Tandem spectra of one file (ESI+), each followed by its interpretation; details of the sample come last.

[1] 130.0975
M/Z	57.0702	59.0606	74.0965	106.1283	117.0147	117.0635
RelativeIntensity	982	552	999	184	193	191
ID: Composition C5H12N3O+; not identified further. Estimated probability 0.99. Observed at 14.3 min.

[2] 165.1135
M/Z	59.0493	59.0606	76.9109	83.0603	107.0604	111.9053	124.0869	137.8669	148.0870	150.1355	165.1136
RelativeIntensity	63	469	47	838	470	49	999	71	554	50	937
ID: Composition C8H13N4+; not identified further. Estimated probability 1.00. Observed at 14.3 min.

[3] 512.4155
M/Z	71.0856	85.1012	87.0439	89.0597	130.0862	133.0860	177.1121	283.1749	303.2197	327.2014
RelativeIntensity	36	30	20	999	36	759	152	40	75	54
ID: Ion C26H58NO8+, likely [M+NH4]+ of C26H54O8; structure open. Estimated probability 0.96. Observed at 14.3 min.
Structure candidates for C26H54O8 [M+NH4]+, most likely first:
- Dodecylheptaglycol, CCCCCCCCCCCCOCCOCCOCCOCCOCCOCCOCCO (0.30)
- something else (0.70)

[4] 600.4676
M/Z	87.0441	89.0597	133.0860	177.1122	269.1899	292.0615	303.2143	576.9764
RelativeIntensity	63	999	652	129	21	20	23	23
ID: [M+NH4]+ of C30H62O10: Polidocanol, CCCCCCCCCCCCOCCOCCOCCOCCOCCOCCOCCOCCOCCO, or an isomer much like it. Likely class: Organooxygen compounds. Estimated probability 0.98. Observed at 14.3 min.
Structure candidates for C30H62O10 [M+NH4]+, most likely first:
- Polidocanol, CCCCCCCCCCCCOCCOCCOCCOCCOCCOCCOCCOCCOCCO (0.44)
- something else (0.56)

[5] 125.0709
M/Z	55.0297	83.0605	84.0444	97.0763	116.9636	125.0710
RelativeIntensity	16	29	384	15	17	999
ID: Composition C6H9N2O+; not identified further. Estimated probability 1.00. Observed at 14.4 min.

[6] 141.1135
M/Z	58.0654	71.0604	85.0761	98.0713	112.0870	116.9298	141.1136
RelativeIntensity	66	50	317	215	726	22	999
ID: Neutral formula C6H12N4 ([M+H]+); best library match Methenamine, SMILES C1N2CN3CN1CN(C2)C3. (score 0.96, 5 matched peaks). Observed at 14.4 min.

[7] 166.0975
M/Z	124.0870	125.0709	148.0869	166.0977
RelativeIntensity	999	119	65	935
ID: Ion C8H12N3O+, likely [M+H]+ of C8H11N3O; structure open. Likely class: Organonitrogen compounds. Estimated probability 1.00. Observed at 14.4 min.
Structure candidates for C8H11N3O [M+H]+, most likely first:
- N-(4,6-dimethylpyrimidin-2-yl)acetamide, CC(=O)Nc1nc(C)cc(C)n1 (0.05)
- N-(2,5-dimethylpyrimidin-4-yl)acetamide, CC(=O)Nc1nc(C)ncc1C (in silico) (0.05)
- something else (0.90)

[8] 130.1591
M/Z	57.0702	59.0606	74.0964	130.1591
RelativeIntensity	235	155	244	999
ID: Composition C8H20N+; not identified further. Likely class: Organonitrogen compounds. Estimated probability 1.00. Observed at 14.4 min.

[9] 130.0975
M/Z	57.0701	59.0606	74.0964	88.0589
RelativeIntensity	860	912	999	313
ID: Composition C5H12N3O+; not identified further. Estimated probability 0.99. Observed at 14.5 min.

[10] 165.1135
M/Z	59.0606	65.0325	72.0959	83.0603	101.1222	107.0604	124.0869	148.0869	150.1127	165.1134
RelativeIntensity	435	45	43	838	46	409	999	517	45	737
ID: Composition C8H13N4+; not identified further. Estimated probability 1.00. Observed at 14.5 min.

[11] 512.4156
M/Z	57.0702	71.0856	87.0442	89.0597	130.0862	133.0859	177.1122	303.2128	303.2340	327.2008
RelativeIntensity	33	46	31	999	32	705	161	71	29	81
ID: Ion C26H58NO8+, likely [M+NH4]+ of C26H54O8; structure open. Likely class: Organooxygen compounds. Estimated probability 0.95. Observed at 14.5 min.
Structure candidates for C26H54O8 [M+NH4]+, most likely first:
- Dodecylheptaglycol, CCCCCCCCCCCCOCCOCCOCCOCCOCCOCCOCCO (0.30)
- CCCCCCCCCCC(C)OCCOCCOCCOCCOCCOCCOCCO (in silico) (0.05)
- something else (0.65)

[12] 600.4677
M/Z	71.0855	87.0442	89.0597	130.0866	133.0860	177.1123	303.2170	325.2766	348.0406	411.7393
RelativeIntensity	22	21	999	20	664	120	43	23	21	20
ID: [M+NH4]+ of C30H62O10: Polidocanol, CCCCCCCCCCCCOCCOCCOCCOCCOCCOCCOCCOCCOCCO, or an isomer much like it. Likely class: Organooxygen compounds. Estimated probability 0.97. Observed at 14.5 min.
Structure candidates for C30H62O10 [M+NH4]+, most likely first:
- Polidocanol, CCCCCCCCCCCCOCCOCCOCCOCCOCCOCCOCCOCCOCCO (0.44)
- something else (0.56)

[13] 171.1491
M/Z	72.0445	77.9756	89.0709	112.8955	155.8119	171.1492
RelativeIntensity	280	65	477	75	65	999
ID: Ion C9H19N2O+, likely [M+H]+ of C9H18N2O; structure open. Estimated probability 0.93. Observed at 14.5 min.
Structure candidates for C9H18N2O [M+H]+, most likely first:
- 3-Cyclohexyl-1,1-dimethylurea, CN(C)C(=O)NC1CCCCC1 (0.25)
- something else (0.75)

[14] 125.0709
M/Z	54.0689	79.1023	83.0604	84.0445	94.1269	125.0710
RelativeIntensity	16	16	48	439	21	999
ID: Composition C6H9N2O+; not identified further. Estimated probability 0.99. Observed at 14.5 min.

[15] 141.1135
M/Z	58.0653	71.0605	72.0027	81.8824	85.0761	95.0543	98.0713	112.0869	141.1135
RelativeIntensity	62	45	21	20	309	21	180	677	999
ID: C6H12N4, seen as [M+H]+. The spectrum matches Methenamine, C1N2CN3CN1CN(C2)C3 (MSI level 2). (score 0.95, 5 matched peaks). Observed at 14.6 min.

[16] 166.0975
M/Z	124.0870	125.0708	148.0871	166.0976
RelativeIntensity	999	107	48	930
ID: Ion C8H12N3O+, likely [M+H]+ of C8H11N3O; structure open. Estimated probability 0.99. Observed at 14.6 min.
Structure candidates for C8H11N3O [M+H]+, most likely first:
- N-(4,6-dimethylpyrimidin-2-yl)acetamide, CC(=O)Nc1nc(C)cc(C)n1 (0.05)
- N-(2,5-dimethylpyrimidin-4-yl)acetamide, CC(=O)Nc1nc(C)ncc1C (in silico) (0.05)
- something else (0.90)

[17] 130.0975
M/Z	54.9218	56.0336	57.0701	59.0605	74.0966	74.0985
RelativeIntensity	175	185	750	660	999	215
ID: Composition C5H12N3O+; not identified further. Estimated probability 0.99. Observed at 14.6 min.

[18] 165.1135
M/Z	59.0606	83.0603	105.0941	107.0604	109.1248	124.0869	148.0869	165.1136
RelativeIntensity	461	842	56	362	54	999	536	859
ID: Composition C8H13N4+; not identified further. Estimated probability 1.00. Observed at 14.6 min.

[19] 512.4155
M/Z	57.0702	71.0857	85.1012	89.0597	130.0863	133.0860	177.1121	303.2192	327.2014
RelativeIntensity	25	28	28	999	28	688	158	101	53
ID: Ion C26H58NO8+, likely [M+NH4]+ of C26H54O8; structure open. Likely class: Organooxygen compounds. Estimated probability 0.95. Observed at 14.6 min.
Structure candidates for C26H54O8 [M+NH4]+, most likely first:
- Dodecylheptaglycol, CCCCCCCCCCCCOCCOCCOCCOCCOCCOCCOCCO (0.30)
- CCCCCCCCCCC(C)OCCOCCOCCOCCOCCOCCOCCO (in silico) (0.05)
- something else (0.65)

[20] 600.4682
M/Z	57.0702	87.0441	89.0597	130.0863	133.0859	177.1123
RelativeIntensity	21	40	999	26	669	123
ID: [M+NH4]+ of C30H62O10: Polidocanol, CCCCCCCCCCCCOCCOCCOCCOCCOCCOCCOCCOCCOCCO, or an isomer much like it. Likely class: Organooxygen compounds. Estimated probability 0.98. Observed at 14.7 min.
Structure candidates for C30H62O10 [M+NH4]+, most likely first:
- Polidocanol, CCCCCCCCCCCCOCCOCCOCCOCCOCCOCCOCCOCCOCCO (0.44)
- something else (0.56)

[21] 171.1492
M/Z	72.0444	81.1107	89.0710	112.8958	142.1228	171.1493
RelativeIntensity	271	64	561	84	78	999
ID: Ion C9H19N2O+, likely [M+H]+ of C9H18N2O; structure open. Estimated probability 0.93. Observed at 14.7 min.
Structure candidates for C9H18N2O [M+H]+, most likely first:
- 3-Cyclohexyl-1,1-dimethylurea, CN(C)C(=O)NC1CCCCC1 (0.15)
- 3-butyl-2,3,6,7-tetrahydro-1,4-oxazepin-5-amine, CCCCC1COCCC(N)=N1 (0.04)
- something else (0.81)

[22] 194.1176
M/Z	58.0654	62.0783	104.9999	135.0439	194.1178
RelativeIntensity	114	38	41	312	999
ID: Ion C11H16NO2+, likely [M+H]+ of C11H15NO2; structure open. Estimated probability 0.93. Observed at 14.7 min.
Structure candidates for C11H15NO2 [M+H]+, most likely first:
- 1,3-Benzodioxolylbutanamine, CCC(N)Cc1ccc2c(c1)OCO2 (0.14)
- something else (0.86)

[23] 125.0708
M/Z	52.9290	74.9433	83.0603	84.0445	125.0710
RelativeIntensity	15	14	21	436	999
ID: Composition C6H9N2O+; not identified further. Estimated probability 0.99. Observed at 14.7 min.

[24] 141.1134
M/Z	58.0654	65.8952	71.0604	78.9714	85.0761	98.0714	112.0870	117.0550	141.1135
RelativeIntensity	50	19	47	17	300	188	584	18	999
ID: Methenamine, C6H12N4, [M+H]+, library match (level 2). SMILES C1N2CN3CN1CN(C2)C3 A positional isomer or stereoisomer could give the same spectrum. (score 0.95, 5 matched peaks). Observed at 14.7 min.

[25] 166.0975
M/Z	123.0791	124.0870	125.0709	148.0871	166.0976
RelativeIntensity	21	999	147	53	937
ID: Ion C8H12N3O+, likely [M+H]+ of C8H11N3O; structure open. Likely class: Organonitrogen compounds. Estimated probability 0.99. Observed at 14.7 min.
Structure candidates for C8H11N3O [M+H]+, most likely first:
- N-(4,6-dimethylpyrimidin-2-yl)acetamide, CC(=O)Nc1nc(C)cc(C)n1 (0.05)
- N-(2,5-dimethylpyrimidin-4-yl)acetamide, CC(=O)Nc1nc(C)ncc1C (in silico) (0.05)
- something else (0.90)

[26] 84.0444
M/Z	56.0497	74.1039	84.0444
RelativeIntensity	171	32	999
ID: Composition C4H6NO+; not identified further. Possibly formed in the source. Estimated probability 0.93. Observed at 14.8 min.

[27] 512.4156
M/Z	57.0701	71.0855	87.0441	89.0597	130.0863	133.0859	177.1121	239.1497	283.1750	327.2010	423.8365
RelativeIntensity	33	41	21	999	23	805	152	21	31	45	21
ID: Ion C26H58NO8+, likely [M+NH4]+ of C26H54O8; structure open. Likely class: Organooxygen compounds. Estimated probability 0.93. Observed at 14.8 min.
Structure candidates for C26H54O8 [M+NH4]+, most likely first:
- Dodecylheptaglycol, CCCCCCCCCCCCOCCOCCOCCOCCOCCOCCOCCO (0.17)
- CCCCCCCCCCC(C)OCCOCCOCCOCCOCCOCCOCCO (in silico) (0.04)
- something else (0.79)

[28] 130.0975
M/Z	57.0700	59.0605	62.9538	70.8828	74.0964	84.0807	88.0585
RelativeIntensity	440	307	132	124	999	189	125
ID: Composition C5H12N3O+; not identified further. Estimated probability 0.99. Observed at 14.8 min.

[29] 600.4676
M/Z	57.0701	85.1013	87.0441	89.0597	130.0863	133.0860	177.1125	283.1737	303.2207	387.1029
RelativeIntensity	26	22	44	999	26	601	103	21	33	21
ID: [M+NH4]+ of C30H62O10: Polidocanol, CCCCCCCCCCCCOCCOCCOCCOCCOCCOCCOCCOCCOCCO, or an isomer much like it. Likely class: Organooxygen compounds. Estimated probability 0.92. Observed at 14.8 min.
Structure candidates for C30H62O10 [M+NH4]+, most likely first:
- Polidocanol, CCCCCCCCCCCCOCCOCCOCCOCCOCCOCCOCCOCCOCCO (0.42)
- something else (0.58)

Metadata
Organism: Komagataella phaffii
MS platform: Q Exactive HF
Study design: HILIC LC-MS/MS metabolomics of the yeast Komagataella phaffii, acquired in positive ion mode on a Q Exactive HF. The dataset holds a single run, so it supports no group comparison.
Preparation in this study: HILIC separation on ACQUITY UPLC BEH Amide column (2.1x100 mm, 1.7 um); A: water, 10 mM ammonium formate, 0.1% formic acid; B: 80% acetonitrile, same additives; Q Exactive HF, data-dependent MS/MS.
Method: HILIC BEH Amide, positive mode, ddMS2, Q Exactive HF
Carbon isotope: 12C (unlabelled)
Study: Komagataella phaffii metabolites BEH Amide 10mM HCOONH4 15min
